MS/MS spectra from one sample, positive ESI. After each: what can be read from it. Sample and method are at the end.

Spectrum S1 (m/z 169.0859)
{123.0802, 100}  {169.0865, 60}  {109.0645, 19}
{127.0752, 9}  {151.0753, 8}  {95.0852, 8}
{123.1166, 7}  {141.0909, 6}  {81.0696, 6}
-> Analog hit: 3,4-dihydroxyphenylglycol | OCC(O)c1ccc(O)c(O)c1 | [M+H-H2O]+ | delta +16.0313 | +CH4. Ion formula C9H13O3+. The link is tentative. RT = 7.1 min.
Peaks: 81.0696 C6H9+ | 95.0852 C7H11+ | 109.0645 C7H9O+ | 123.0802 C8H11O+ | 127.0752 C7H11O2+ | 141.0909 C8H13O2+ | 151.0753 C9H11O2+ | 169.0865 C9H13O3+ precursor

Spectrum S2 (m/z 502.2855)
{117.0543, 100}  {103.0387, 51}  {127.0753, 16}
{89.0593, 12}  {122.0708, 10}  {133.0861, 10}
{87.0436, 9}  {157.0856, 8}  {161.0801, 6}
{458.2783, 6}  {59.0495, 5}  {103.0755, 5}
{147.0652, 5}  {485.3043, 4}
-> Ion C21H44NO12+, likely [M+NH4]+ of C21H40O12; structure open. Likely class: Carboxylic acids and derivatives. RT = 7.1 min.
Peaks: 59.0495 C3H7O+ | 87.0436 C4H7O2+ | 89.0593 C4H9O2+ | 103.0387 C4H7O3+ | 103.0755 C5H11O2+ | 117.0543 C5H9O3+ | 127.0753 C7H11O2+ | 133.0861 C6H13O3+ | 147.0652 C6H11O4+ | 157.0856 C8H13O3+ | 161.0801 C7H13O4+
Ranked candidates for C21H40O12 [M+NH4]+: COC(=O)CCOCCOCCOCCOCCOCCOCCOCCOCC(=O)OC: 0.12 | CCOC(=O)COCCOCCOCCOCCOCCOCCOCCOCC(=O)OC (in silico): 0.11 | COC(=O)CCOCCOCCOCCOCCOCCOCCOCCOCCC(=O)O: 0.06 | CCOC(=O)CCOCCOCCOCCOCCOCCOCCOCCOCC(=O)O: 0.04 | none of these: 0.67

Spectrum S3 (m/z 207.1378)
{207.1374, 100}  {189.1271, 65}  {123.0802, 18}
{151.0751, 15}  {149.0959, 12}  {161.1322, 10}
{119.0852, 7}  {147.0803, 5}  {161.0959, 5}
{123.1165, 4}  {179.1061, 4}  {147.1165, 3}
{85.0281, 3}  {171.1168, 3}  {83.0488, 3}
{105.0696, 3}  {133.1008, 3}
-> Composition C13H19O2+; not identified further. RT = 7.5 min.
Peaks: 83.0488 C5H7O+ | 85.0281 C4H5O2+ | 105.0696 C8H9+ | 119.0852 C9H11+ | 123.0802 C8H11O+ | 123.1165 C9H15+ | 133.1008 C10H13+ | 147.0803 C10H11O+ | 147.1165 C11H15+ | 149.0959 C10H13O+ | 151.0751 C9H11O2+ | 161.0959 C11H13O+ | 161.1322 C12H17+ | 171.1168 C13H15+ | 179.1061 C11H15O2+ | 189.1271 C13H17O+ | 207.1374 C13H19O2+ precursor
Ranked candidates for C13H18O2 [M+H]+: 4-Oxo-b-ionone, CC(=O)C=CC1=C(C)C(=O)CCC1(C)C: 0.07 | 3,5,5-trimethyl-4-[(E)-3-oxobut-1-enyl]cyclohex-2-en-1-one, CC(=O)C=CC1C(C)=CC(=O)CC1(C)C: 0.05 | CC1=CCC2(O1)C(C)=CC(=O)CC2(C)C: 0.05 | none of these: 0.83

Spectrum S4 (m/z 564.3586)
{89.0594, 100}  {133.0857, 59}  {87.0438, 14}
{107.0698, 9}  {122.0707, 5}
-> [M+NH4]+ of C24H50O13: dodecaethylene glycol, OCCOCCOCCOCCOCCOCCOCCOCCOCCOCCOCCOCCO. RT = 6.9 min.
Peaks: 87.0438 C4H7O2+ | 89.0594 C4H9O2+ (*CCOCCO) | 107.0698 C4H11O3+ (*OCCOCCO) | 133.0857 C6H13O3+ (*CCOCCOCCO)
Ranked candidates for C24H50O13 [M+NH4]+: dodecaethylene glycol, OCCOCCOCCOCCOCCOCCOCCOCCOCCOCCOCCOCCO: 0.96 | none of these: 0.04

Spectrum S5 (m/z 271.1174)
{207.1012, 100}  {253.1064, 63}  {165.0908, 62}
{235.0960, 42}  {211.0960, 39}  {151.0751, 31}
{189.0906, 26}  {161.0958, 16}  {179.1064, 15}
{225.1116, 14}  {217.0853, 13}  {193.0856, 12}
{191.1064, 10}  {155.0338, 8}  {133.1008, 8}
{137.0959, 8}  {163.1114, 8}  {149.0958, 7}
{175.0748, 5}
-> Ion C13H19O6+, likely [M+H]+ of C13H18O6; structure open. RT = 6.5 min.
Peaks: 133.1008 C10H13+ | 137.0959 C9H13O+ | 149.0958 C10H13O+ | 151.0751 C9H11O2+ | 155.0338 C7H7O4+ | 161.0958 C11H13O+ | 163.1114 C11H15O+ | 165.0908 C10H13O2+ | 175.0748 C11H11O2+ | 179.1064 C11H15O2+ | 189.0906 C12H13O2+ | 191.1064 C12H15O2+ | 193.0856 C11H13O3+ | 207.1012 C12H15O3+ | 211.0960 C11H15O4+ | 217.0853 C13H13O3+ | 225.1116 C12H17O4+ | 235.0960 C13H15O4+ | 253.1064 C13H17O5+

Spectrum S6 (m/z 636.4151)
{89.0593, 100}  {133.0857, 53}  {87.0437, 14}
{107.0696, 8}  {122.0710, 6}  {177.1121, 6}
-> Ion C28H62NO14+, likely [M+NH4]+ of C28H58O14; structure open. RT = 7.2 min.
Peaks: 87.0437 C4H7O2+ | 89.0593 C4H9O2+ | 107.0696 C4H11O3+ | 133.0857 C6H13O3+ | 177.1121 C8H17O4+
Ranked candidates for C28H58O14 [M+NH4]+: CCOCCOCCOCCOCCOCCOCCOCCOCCOCCOCCOCCOCCOCCO: 0.19 | OCCOCCOCCOCCOCCOCCOCCCCOCCOCCOCCOCCOCCOCCO (in silico): 0.13 | none of these: 0.68

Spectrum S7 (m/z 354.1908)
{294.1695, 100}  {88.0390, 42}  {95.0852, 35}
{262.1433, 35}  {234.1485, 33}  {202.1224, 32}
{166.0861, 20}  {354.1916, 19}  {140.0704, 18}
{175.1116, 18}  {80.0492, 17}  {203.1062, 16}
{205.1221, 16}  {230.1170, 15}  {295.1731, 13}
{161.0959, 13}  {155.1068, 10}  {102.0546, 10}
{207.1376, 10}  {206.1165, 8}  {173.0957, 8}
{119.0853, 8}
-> Ion C18H28NO6+, likely [M+H]+ of C18H27NO6; structure open. RT = 7.5 min.
Peaks: 80.0492 C5H6N+ | 88.0390 C3H6NO2+ | 95.0852 C7H11+ | 102.0546 C4H8NO2+ | 119.0853 C9H11+ | 140.0704 C7H10NO2+ | 155.1068 C9H15O2+ | 161.0959 C11H13O+ | 166.0861 C9H12NO2+ | 173.0957 C12H13O+ | 175.1116 C12H15O+ | 202.1224 C13H16NO+ | 203.1062 C13H15O2+ | 205.1221 C13H17O2+ | 206.1165 C12H16NO2+ | 207.1376 C13H19O2+ | 234.1485 C14H20NO2+ | 262.1433 C15H20NO3+ | 294.1695 C16H24NO4+ | 354.1916 C18H28NO6+ precursor
Ranked candidates for C18H27NO6 [M+H]+: COC(=O)CC1C(C(C)=CC=CC(C)C(=O)OC)CNC1C(=O)OC (in silico): 0.14 | none of these: 0.86

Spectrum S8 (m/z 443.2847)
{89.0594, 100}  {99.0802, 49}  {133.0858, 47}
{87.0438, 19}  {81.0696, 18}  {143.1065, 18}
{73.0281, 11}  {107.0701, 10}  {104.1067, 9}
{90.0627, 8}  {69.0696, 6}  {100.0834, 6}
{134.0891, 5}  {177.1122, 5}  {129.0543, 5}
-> Ion C20H43O10+, likely [M+H]+ of C20H42O10; structure open. RT = 7.4 min.
Peaks: 69.0696 C5H9+ | 73.0281 C3H5O2+ | 81.0696 C6H9+ | 87.0438 C4H7O2+ | 89.0594 C4H9O2+ | 99.0802 C6H11O+ | 107.0701 C4H11O3+ | 129.0543 C6H9O3+ | 133.0858 C6H13O3+ | 143.1065 C8H15O2+ | 177.1122 C8H17O4+
Ranked candidates for C20H42O10 [M+H]+: CCC(CO)(COCCOCCOCCO)COCCOCCOCCOCCO (in silico): 0.08 | CCC(COCCOCCO)(COCCOCCO)COCCOCCOCCO: 0.07 | CCC(O)COCCOCCOCCOCCOCCOCCOCCOCCO: 0.04 | OCCOCCOCCOCCOCCCCC(O)COCCOCCOCCO (in silico): 0.03 | none of these: 0.78

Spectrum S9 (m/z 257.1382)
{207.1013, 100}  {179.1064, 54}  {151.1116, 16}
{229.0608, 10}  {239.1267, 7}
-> Ion C13H21O5+, likely [M+H]+ of C13H20O5; structure open. RT = 7.7 min.
Peaks: 151.1116 C10H15O+ | 179.1064 C11H15O2+ | 207.1013 C12H15O3+ | 239.1267 C13H19O4+

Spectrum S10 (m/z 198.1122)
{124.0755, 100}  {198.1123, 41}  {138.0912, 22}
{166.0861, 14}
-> Ion C10H16NO3+, likely [M+H]+ of C10H15NO3; structure open. RT = 7.1 min.
Peaks: 124.0755 C7H10NO+ | 138.0912 C8H12NO+ | 166.0861 C9H12NO2+ | 198.1123 C10H16NO3+ precursor

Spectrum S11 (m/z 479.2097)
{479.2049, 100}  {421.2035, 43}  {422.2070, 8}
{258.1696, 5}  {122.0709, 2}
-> Unknown. RT = 7.0 min

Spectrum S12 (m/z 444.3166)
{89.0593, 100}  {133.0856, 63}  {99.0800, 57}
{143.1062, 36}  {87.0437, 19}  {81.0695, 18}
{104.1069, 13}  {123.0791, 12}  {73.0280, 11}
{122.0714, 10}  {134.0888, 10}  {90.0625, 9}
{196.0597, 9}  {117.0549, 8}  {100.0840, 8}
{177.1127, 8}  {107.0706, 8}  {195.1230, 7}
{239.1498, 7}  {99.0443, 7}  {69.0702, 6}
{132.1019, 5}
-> Ion C20H46NO9+, likely [M+NH4]+ of C20H42O9; structure open. Likely class: Organooxygen compounds. RT = 7.0 min.
Peaks: 69.0702 C5H9+ | 73.0280 C3H5O2+ | 81.0695 C6H9+ | 87.0437 C4H7O2+ | 89.0593 C4H9O2+ | 99.0443 C5H7O2+ | 99.0800 C6H11O+ | 107.0706 C4H11O3+ | 117.0549 C5H9O3+ | 133.0856 C6H13O3+ | 143.1062 C8H15O2+ | 177.1127 C8H17O4+ | 195.1230 C8H19O5+

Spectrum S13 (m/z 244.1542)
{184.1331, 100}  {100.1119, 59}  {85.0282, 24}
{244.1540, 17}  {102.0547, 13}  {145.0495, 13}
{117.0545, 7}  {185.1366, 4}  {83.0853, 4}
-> Composition C12H22NO4+; not identified further. RT = 7.4 min.
Peaks: 83.0853 C6H11+ | 85.0282 C4H5O2+ | 100.1119 C6H14N+ | 102.0547 C4H8NO2+ | 117.0545 C5H9O3+ | 145.0495 C6H9O4+ | 184.1331 C10H18NO2+ | 244.1540 C12H22NO4+ precursor

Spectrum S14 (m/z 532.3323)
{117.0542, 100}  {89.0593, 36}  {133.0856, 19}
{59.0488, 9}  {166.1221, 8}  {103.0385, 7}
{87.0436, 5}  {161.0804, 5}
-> Ion C23H50NO12+, likely [M+NH4]+ of C23H46O12; structure open. RT = 7.3 min.
Peaks: 59.0488 C3H7O+ | 87.0436 C4H7O2+ | 89.0593 C4H9O2+ | 103.0385 C4H7O3+ | 117.0542 C5H9O3+ | 133.0856 C6H13O3+ | 161.0804 C7H13O4+ | 166.1221 C10H16NO+
Ranked candidates for C23H46O12 [M+NH4]+: CCOCCOCCOCCOCCOCCOCCOCCOCCOCCOCC(=O)OC: 0.30 | CCOC(=O)CCOCCOCCOCCOCCOCCOCCOCCOCCOCCO: 0.08 | none of these: 0.62

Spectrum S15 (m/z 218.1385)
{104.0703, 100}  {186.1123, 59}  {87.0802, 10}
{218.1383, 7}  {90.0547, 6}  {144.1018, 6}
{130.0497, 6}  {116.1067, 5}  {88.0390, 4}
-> Composition C10H20NO4+; not identified further. RT = 6.6 min.
Peaks: 87.0802 C5H11O+ | 88.0390 C3H6NO2+ | 90.0547 C3H8NO2+ | 104.0703 C4H10NO2+ | 116.1067 C6H14NO+ | 130.0497 C5H8NO3+ | 144.1018 C7H14NO2+ | 186.1123 C9H16NO3+ | 218.1383 C10H20NO4+ precursor

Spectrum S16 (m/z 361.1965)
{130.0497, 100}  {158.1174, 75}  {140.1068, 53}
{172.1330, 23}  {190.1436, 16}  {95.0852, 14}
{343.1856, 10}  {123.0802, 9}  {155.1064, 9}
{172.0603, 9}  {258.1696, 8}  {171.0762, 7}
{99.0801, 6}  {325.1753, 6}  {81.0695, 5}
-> Ion C16H29N2O7+, likely [M+H]+ of C16H28N2O7; structure open. RT = 7.4 min.
Peaks: 81.0695 C6H9+ | 95.0852 C7H11+ | 99.0801 C6H11O+ | 123.0802 C8H11O+ | 130.0497 C5H8NO3+ | 140.1068 C8H14NO+ | 155.1064 C9H15O2+ | 158.1174 C8H16NO2+ | 171.0762 C7H11N2O3+ | 172.0603 C7H10NO4+ | 172.1330 C9H18NO2+ | 190.1436 C9H20NO3+ | 258.1696 C13H24NO4+ | 325.1753 C16H25N2O5+ | 343.1856 C16H27N2O6+

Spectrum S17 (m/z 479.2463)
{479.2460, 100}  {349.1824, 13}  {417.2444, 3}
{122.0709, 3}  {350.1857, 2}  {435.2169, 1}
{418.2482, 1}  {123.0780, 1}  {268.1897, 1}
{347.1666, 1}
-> Unknown. RT = 7.2 min

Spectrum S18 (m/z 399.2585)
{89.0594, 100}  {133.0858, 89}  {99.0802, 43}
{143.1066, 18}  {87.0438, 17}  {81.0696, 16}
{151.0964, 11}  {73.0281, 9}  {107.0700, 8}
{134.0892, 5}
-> Ion C18H39O9+, likely [M+H]+ of C18H38O9; structure open. Likely class: Organooxygen compounds. RT = 7.1 min.
Peaks: 73.0281 C3H5O2+ | 81.0696 C6H9+ | 87.0438 C4H7O2+ | 89.0594 C4H9O2+ | 99.0802 C6H11O+ | 107.0700 C4H11O3+ | 133.0858 C6H13O3+ | 143.1066 C8H15O2+ | 151.0964 C6H15O4+
Ranked candidates for C18H38O9 [M+H]+: CCC(CO)(COCCOCCOCCO)COCCOCCOCCO (in silico): 0.08 | CCC(COCCOCCO)(COCCOCCO)COCCOCCO: 0.05 | none of these: 0.87

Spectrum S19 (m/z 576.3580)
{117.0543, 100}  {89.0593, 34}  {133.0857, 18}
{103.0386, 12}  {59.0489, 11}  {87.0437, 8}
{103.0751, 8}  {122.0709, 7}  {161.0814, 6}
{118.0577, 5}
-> Ion C25H54NO13+, likely [M+NH4]+ of C25H50O13; structure open. RT = 7.7 min.
Peaks: 59.0489 C3H7O+ | 87.0437 C4H7O2+ | 89.0593 C4H9O2+ | 103.0386 C4H7O3+ | 103.0751 C5H11O2+ | 117.0543 C5H9O3+ | 133.0857 C6H13O3+ | 161.0814 C7H13O4+
Ranked candidates for C25H50O13 [M+NH4]+: CCOCCOCCOCCOCCOCCOCCOCCOCCOCCOCCOCC(=O)OC: 0.29 | CCOC(=O)CCOCCOCCOCCOCCOCCOCCOCCOCCOCCOCCO: 0.06 | none of these: 0.65

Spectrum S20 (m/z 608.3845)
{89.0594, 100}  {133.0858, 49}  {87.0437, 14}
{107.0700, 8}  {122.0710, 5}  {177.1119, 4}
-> [M+NH4]+ of C26H54O14: HO-PEG13-OH, OCCOCCOCCOCCOCCOCCOCCOCCOCCOCCOCCOCCOCCO. RT = 7.1 min.
Peaks: 87.0437 C4H7O2+ | 89.0594 C4H9O2+ (*CCOCCO) | 107.0700 C4H11O3+ (*OCCOCCO) | 133.0858 C6H13O3+ (*CCOCCOCCO) | 177.1119 C8H17O4+ (*CCOCCOCCOCCO)
Ranked candidates for C26H54O14 [M+NH4]+: HO-PEG13-OH, OCCOCCOCCOCCOCCOCCOCCOCCOCCOCCOCCOCCOCCO: 0.97 | none of these: 0.03

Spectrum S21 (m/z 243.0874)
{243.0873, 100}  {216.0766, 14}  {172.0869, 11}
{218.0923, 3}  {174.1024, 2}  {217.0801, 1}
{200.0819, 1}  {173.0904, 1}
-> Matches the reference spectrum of lumichrome. Formula C12H10N4O2, ion [M+H]+, structure Cc1cc2nc3[nH]c(=O)[nH]c(=O)c3nc2cc1C. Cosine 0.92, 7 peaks. RT = 7.6 min.
Peaks: 172.0869 C10H10N3+ | 200.0819 C11H10N3O+ | 216.0766 C11H10N3O2+ | 243.0873 C12H11N4O2+ precursor

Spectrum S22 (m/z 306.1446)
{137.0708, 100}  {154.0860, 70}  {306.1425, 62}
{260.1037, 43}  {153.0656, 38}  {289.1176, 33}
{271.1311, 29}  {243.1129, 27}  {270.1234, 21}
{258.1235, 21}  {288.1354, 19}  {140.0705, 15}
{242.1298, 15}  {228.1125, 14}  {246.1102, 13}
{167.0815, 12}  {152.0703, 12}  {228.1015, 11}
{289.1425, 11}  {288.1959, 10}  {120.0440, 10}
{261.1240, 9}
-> Ion C15H20N3O4+, likely [M+H]+ of C15H19N3O4; structure open. RT = 7.3 min.
Peaks: 120.0440 C7H6NO+ | 137.0708 C7H9N2O+ | 140.0705 C7H10NO2+ | 152.0703 C8H10NO2+ | 153.0656 C7H9N2O2+ | 154.0860 C8H12NO2+ | 167.0815 C8H11N2O2+ | 228.1015 C14H14NO2+ | 228.1125 C13H14N3O+ | 243.1129 C14H15N2O2+ | 258.1235 C14H16N3O2+ | 270.1234 C15H16N3O2+ | 271.1311 C15H17N3O2+• | 289.1176 C15H17N2O4+ | 289.1425 C15H19N3O3+• | 306.1425 C15H20N3O4+ precursor

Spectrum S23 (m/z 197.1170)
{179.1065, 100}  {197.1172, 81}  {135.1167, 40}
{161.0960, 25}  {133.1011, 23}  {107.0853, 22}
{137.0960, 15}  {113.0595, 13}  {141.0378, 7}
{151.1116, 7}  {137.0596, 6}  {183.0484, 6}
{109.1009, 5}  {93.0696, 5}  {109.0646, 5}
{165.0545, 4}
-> Putatively Loliolide (C11H16O3, [M+H]+): CC1(C)CC(O)CC2(C)OC(=O)C=C12. RT = 6.7 min.
Peaks: 93.0696 C7H9+ | 107.0853 C8H11+ | 109.0646 C7H9O+ | 109.1009 C8H13+ | 113.0595 C6H9O2+ | 133.1011 C10H13+ | 135.1167 C10H15+ | 137.0596 C8H9O2+ | 137.0960 C9H13O+ | 151.1116 C10H15O+ | 161.0960 C11H13O+ | 179.1065 C11H15O2+ | 197.1172 C11H17O3+ precursor

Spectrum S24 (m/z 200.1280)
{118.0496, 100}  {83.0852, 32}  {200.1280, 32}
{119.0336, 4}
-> Composition C10H18NO3+; not identified further. RT = 7.6 min.
Peaks: 83.0852 C6H11+ | 118.0496 C4H8NO3+ | 200.1280 C10H18NO3+ precursor

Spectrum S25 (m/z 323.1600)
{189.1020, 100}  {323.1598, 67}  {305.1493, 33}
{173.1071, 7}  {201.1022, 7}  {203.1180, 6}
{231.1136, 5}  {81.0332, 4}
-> Ion C16H23N2O5+, likely [M+H]+ of C16H22N2O5; structure open. RT = 7.3 min.
Peaks: 81.0332 C5H5O+ | 173.1071 C11H13N2+ | 189.1020 C11H13N2O+ | 201.1022 C12H13N2O+ | 203.1180 C12H15N2O+ | 305.1493 C16H21N2O4+ | 323.1598 C16H23N2O5+ precursor
Ranked candidates for C16H22N2O5 [M+H]+: Cc1cc2nc(C)c(=O)n(CC(O)C(O)C(O)CO)c2cc1C (in silico): 0.22 | CC1CCn2c(=O)n(CC(O)C(O)C(O)CO)c3cccc1c32: 0.04 | none of these: 0.74

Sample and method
Source: Ostreopsis
Instrument: LTQ Orbitrap Elite
Material: culture supernatant
Extract: PPL solid phase extraction at pH 2
Data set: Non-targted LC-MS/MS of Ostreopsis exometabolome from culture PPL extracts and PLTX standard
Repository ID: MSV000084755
